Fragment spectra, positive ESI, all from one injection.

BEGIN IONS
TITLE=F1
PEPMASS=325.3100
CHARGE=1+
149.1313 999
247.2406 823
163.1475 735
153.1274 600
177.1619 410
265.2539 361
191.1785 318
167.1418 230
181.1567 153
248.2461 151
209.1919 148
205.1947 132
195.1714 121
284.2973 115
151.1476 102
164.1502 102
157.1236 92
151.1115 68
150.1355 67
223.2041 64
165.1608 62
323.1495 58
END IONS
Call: Ion formula C21H41O2+; adduct and structure open. Another ion of the same compound would help confirm this. Retention time: 298 s.
Peaks:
- 151.1476 C11H19+
- 153.1274 C10H17O+
- 167.1418 C11H19O+
- 247.2406 C18H31+

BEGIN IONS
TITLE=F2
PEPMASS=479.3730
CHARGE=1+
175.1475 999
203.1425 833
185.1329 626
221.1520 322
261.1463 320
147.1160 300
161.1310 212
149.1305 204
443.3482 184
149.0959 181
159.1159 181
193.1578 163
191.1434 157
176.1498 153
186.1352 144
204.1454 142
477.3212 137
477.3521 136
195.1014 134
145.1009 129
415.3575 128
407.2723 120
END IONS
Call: Ion formula C29H51O5+; adduct and structure open. Retention time: 300 s.
Peaks:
- 149.0959 C10H13O+
- 159.1159 C12H15+
- 175.1475 C13H19+
- 185.1329 C14H17+
- 191.1434 C13H19O+
- 193.1578 C13H21O+
- 195.1014 C11H15O3+
- 203.1425 C14H19O+
- 415.3575 C28H47O2+

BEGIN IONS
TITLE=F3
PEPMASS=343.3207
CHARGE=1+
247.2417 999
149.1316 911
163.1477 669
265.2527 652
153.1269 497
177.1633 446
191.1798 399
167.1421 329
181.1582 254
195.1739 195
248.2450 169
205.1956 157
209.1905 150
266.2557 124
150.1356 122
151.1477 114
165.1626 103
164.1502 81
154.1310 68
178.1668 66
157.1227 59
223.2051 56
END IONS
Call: C21H43O3+; most likely C21H42O3 as [M+H]+. No structure assigned. Retention time: 302 s.
Peaks:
- 151.1477 C11H19+
- 153.1269 C10H17O+
- 157.1227 C9H17O2+
- 165.1626 C12H21+
- 167.1421 C11H19O+
- 177.1633 C13H21+
- 181.1582 C12H21O+
- 247.2417 C18H31+
- 265.2527 C18H33O+

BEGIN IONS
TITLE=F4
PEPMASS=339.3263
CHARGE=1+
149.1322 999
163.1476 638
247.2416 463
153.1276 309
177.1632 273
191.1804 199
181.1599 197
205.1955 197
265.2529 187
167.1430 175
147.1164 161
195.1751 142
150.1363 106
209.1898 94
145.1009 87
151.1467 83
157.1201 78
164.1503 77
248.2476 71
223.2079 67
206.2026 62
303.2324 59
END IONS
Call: C22H43O2+; most likely C22H42O2 as [M+H]+. No structure assigned. Retention time: 319 s.
Peaks:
- 153.1276 C10H17O+
- 167.1430 C11H19O+
- 177.1632 C13H21+
- 209.1898 C14H25O+
- 265.2529 C18H33O+

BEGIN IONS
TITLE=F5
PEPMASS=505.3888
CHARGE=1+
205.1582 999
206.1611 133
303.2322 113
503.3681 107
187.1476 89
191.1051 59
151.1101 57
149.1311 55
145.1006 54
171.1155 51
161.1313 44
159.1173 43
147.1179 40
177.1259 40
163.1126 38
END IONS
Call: Ion formula C31H53O5+; adduct and structure open. Retention time: 329 s.
Peaks:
- 159.1173 C12H15+
- 171.1155 C13H15+
- 187.1476 C14H19+
- 205.1582 C14H21O+
- 303.2322 C20H31O2+

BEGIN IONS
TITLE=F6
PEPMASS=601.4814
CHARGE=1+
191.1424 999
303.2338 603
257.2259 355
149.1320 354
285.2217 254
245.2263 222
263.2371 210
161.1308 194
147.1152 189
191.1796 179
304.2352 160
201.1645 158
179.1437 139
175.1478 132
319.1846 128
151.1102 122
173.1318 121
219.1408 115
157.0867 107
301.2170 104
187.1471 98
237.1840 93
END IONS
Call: Ion formula C38H65O5+; adduct and structure open. Retention time: 385 s.
Peaks:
- 173.1318 C13H17+
- 175.1478 C13H19+
- 179.1437 C12H19O+
- 187.1471 C14H19+
- 191.1424 C13H19O+
- 191.1796 C14H23+
- 237.1840 C15H25O2+
- 245.2263 C18H29+
- 257.2259 C19H29+
- 263.2371 C18H31O+
- 285.2217 C20H29O+

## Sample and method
Acquired on: maXis
This injection: material: synthetic acyl ester mixture with fatty acid C20:3; method: LC-MS/MS, maXis Q-ToF, positive mode; run type: standard
Data set: Synthetic mixtures of acyl esters
Tags: acyl esters, lipid
